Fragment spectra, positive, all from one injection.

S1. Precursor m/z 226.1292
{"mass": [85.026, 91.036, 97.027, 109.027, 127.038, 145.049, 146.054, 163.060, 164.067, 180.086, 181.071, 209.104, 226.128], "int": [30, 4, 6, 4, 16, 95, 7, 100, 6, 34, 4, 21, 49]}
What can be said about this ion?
The ion is C8H20NO6+. Observed at 37 s.

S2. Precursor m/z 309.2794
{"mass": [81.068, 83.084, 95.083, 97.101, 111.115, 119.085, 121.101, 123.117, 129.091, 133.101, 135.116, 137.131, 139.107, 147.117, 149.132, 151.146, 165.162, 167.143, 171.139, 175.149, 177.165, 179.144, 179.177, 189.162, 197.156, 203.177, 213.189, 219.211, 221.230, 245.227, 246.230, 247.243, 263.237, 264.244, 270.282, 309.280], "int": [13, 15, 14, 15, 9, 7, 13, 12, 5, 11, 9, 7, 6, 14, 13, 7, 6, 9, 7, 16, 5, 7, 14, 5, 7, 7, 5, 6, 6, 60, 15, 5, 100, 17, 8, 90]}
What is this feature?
Assigned ions: 263.237 C18H31O+, 245.227 C18H29+, 149.132 C11H17+, 147.117 C11H15+, 121.101 C9H13+, 97.101 C7H13+. The ion is C20H37O2+. Observed at 585 s.

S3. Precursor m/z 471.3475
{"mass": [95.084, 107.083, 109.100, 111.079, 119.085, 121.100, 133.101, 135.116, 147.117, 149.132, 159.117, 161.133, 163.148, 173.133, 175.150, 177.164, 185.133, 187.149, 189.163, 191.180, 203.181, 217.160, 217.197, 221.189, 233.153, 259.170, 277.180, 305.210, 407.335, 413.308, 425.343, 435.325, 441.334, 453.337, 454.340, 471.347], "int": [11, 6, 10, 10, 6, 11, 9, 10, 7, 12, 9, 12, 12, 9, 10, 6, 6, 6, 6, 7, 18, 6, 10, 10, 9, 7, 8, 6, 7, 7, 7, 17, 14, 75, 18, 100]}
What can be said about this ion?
Likely formula C30H46O4 ([M+H]+, ion C30H47O4+). Observed at 366 s.

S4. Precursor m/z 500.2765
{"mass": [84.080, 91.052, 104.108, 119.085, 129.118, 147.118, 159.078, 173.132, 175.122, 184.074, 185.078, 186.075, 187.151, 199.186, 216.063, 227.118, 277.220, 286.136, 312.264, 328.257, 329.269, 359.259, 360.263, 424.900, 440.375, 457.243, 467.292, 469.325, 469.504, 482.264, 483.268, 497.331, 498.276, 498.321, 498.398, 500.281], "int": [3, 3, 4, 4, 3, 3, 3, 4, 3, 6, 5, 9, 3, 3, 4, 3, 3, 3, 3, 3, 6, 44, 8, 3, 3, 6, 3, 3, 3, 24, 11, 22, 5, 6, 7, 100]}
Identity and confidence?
Main product ions: 482.264 C25H41NO6P+, 359.259 C23H35O3+, 186.075 C8H12NO4+. Level 4: C25H43NO7P+. Observed at 411 s.

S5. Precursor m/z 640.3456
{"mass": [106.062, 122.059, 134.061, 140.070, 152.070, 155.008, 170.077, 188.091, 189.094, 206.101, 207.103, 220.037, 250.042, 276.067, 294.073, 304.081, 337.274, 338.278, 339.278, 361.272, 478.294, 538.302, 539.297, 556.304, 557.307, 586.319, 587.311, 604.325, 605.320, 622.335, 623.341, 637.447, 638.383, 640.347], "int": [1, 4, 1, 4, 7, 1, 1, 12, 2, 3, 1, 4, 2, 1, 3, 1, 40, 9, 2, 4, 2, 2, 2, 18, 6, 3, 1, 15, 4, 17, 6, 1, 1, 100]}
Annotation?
Main product ions: 622.335 C29H53NO11P+, 556.304 C28H47NO8P+, 337.274 C21H37O3+. Likely formula C29H54NO12P ([M+H]+, ion C29H55NO12P+). Observed at 421 s.
Ranked candidates for C29H54NO12P [M+H]+: CCCCCC=CCC=CCCCCCCCC(=O)OCC(O)COP(=O)(O)OCCNCC1(O)OCC(O)C(O)C1O: 0.44; CCCCCC=CCC=CCCCCCCCC(=O)OC(CO)COP(=O)(O)OCCNCC1(O)OCC(O)C(O)C1O: 0.27; Hexosyl LPE 18:2, CCCCCC=CCC=CCCCCCCCC(=O)OC(CO)COP(=O)(O)OCCNC1OC(CO)C(O)C(O)C1O: 0.06; none of these: 0.23

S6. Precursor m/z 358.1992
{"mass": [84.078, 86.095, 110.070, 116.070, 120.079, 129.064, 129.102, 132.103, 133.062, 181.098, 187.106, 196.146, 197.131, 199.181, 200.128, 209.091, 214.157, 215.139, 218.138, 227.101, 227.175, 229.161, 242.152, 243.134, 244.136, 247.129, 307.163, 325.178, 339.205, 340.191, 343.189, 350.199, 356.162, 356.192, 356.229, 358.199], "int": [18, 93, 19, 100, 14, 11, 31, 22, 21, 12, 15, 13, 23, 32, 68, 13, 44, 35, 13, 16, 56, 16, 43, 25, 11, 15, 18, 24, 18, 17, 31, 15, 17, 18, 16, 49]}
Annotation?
Likely formula C16H27N3O6 ([M+H]+, ion C16H28N3O6+). Observed at 119 s.

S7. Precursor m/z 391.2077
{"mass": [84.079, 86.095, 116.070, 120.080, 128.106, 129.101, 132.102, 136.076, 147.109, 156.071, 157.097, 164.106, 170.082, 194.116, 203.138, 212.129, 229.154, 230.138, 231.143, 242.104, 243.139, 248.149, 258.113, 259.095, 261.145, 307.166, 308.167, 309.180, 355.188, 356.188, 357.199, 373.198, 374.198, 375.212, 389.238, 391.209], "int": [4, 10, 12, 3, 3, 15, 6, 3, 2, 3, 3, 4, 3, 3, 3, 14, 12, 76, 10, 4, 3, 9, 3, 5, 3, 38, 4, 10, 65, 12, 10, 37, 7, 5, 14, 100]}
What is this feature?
Main product ions: 373.198 C17H29N2O7+, 355.188 C17H27N2O6+, 307.166 C16H23N2O4+, 230.138 C11H20NO4+, 229.154 C11H21N2O3+, 212.129 C11H18NO3+. Likely formula C17H30N2O8 ([M+H]+, ion C17H31N2O8+). Observed at 116 s.

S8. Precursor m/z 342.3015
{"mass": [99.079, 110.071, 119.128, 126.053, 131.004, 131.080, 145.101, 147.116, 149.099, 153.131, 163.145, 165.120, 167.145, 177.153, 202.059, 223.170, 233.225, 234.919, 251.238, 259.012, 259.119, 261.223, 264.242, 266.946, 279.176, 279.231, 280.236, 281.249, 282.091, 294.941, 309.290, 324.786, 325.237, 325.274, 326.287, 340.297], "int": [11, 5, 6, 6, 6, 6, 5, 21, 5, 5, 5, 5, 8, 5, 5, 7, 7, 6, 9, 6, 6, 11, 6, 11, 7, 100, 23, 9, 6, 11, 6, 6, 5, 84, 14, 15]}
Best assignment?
The ion is C20H40NO3+. Observed at 607 s.

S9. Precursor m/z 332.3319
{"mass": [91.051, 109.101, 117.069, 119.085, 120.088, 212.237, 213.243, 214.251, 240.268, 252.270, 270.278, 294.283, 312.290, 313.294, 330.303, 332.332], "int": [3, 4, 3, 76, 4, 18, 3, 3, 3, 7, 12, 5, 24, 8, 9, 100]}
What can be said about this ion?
The ion is C23H42N+. Observed at 478 s.

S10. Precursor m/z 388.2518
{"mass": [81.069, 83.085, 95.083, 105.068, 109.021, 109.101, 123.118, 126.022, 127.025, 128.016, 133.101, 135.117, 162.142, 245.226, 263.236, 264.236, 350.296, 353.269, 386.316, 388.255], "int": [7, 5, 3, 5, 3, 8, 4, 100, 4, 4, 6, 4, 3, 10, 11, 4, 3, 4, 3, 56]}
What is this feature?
Level 3: C20H37NO4S | [M+H]+ | FA 18:2 amide of taurine or isomer. Observed at 459 s.

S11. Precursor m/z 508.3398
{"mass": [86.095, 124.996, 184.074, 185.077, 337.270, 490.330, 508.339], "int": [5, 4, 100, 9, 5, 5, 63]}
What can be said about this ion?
[M+H]+ of LPC 17:1, C25H50NO7P. Observed at 437 s.

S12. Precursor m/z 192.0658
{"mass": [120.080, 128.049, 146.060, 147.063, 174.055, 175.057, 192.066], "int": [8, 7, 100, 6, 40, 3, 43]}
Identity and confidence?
Fragment formulas: 174.055 C10H8NO2+, 146.060 C9H8NO+, 120.080 C8H10N+. The ion is C10H10NO3+. Class: Indoles and derivatives. Observed at 147 s.

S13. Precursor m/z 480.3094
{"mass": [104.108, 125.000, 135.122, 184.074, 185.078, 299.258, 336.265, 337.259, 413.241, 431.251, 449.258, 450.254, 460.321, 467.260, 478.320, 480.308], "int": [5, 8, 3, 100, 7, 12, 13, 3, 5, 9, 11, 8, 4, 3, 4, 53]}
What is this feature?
Fragments: 336.265 C17H39NO3P+, 299.258 C18H35O3+, 184.074 C5H15NO4P+. [M+H]+ of LPC 15:1, C23H46NO7P (rule-based lipid annotation). The chain is known only by its carbons and double bonds. Observed at 399 s.

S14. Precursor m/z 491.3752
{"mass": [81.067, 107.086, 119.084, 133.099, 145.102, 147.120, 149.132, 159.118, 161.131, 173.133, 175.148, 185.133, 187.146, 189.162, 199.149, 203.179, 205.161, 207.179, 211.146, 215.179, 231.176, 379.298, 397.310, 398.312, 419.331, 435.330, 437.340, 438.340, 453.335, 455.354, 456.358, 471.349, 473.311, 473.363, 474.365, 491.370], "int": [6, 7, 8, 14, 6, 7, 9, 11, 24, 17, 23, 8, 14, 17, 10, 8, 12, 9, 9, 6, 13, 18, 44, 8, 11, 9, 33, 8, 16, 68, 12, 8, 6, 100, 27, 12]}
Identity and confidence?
The ion is C30H51O5+. Observed at 344 s.

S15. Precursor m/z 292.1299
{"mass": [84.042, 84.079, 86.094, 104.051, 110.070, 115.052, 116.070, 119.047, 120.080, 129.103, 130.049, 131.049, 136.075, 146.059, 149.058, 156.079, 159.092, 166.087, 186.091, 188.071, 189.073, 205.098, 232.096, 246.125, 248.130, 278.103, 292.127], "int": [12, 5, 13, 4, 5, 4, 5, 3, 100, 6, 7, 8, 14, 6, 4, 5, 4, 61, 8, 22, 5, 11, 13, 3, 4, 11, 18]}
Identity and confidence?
Best ion formula, uncertain: C14H18N3O4+. Observed at 122 s.

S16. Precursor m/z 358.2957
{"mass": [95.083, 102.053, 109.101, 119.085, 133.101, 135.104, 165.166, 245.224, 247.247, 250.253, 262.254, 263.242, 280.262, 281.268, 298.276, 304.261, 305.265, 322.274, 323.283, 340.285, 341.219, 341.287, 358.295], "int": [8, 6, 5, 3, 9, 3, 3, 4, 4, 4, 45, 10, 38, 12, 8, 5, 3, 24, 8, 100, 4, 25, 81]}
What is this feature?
Peaks explained: 340.285 C20H38NO3+, 322.274 C20H36NO2+, 280.262 C18H34NO+, 262.254 C18H32N+. The ion is C20H40NO4+. Observed at 437 s.

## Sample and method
Organism: Mus musculus
MS platform: maXis
Strain: C57Bl/6
Health: no IgA
Method: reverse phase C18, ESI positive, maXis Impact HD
Time: 11 months
Treatment: normal chow diet
Extract: ethanol-water (9:1)
Material: feces
Genotype: Iga knockout
Antibiotics: none
Data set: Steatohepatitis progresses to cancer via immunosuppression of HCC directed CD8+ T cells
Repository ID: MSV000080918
